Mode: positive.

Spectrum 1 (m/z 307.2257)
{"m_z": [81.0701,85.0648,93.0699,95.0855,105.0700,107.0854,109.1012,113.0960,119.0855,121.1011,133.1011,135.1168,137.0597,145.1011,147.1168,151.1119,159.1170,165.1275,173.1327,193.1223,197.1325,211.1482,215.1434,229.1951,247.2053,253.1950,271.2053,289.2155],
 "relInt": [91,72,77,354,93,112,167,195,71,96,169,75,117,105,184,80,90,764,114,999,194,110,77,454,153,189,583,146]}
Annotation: The ion is C19H31O3+. Estimated probability 0.91. Eluted at 10.8 min.

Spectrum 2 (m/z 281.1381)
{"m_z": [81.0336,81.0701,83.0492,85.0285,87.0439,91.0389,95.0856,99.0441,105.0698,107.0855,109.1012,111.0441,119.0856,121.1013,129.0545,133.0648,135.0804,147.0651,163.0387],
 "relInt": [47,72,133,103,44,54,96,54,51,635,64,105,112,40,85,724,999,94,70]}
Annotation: Tentative composition C15H21O5+. Estimated probability 0.73. Eluted at 10.8 min.

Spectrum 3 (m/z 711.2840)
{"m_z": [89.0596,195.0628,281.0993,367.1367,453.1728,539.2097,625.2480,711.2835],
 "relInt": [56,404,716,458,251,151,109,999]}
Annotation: The ion is C32H48NaO16+. Estimated probability 0.99. Eluted at 10.9 min.

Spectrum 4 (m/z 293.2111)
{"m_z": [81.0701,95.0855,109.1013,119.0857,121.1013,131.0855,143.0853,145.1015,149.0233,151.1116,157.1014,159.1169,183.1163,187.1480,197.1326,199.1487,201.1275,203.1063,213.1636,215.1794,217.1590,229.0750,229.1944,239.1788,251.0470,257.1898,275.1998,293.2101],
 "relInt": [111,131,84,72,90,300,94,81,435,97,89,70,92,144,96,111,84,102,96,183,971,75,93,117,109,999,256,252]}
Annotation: The ion is C18H29O3+. Estimated probability 1.00. Eluted at 10.9 min.

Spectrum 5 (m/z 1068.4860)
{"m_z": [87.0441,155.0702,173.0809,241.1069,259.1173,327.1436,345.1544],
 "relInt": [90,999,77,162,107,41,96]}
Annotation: C48H78NO25+; most likely C48H74O25 as [M+NH4]+. No structure assigned. Class: Carboxylic acids and derivatives. Estimated probability 0.90. Eluted at 10.9 min.
Chance of each structure for C48H74O25 [M+NH4]+: 21% CC(O)CC(=O)OC(C)CC(=O)OC(C)CC(=O)OC(C)CC(=O)OC(C)CC(=O)OC(C)CC(=O)OC(C)CC(=O)OC(C)CC(=O)OC(C)CC(=O)OC(C)CC(=O)OC(C)CC(=O)OC(C)CC(=O)O (in silico) | 79% not listed
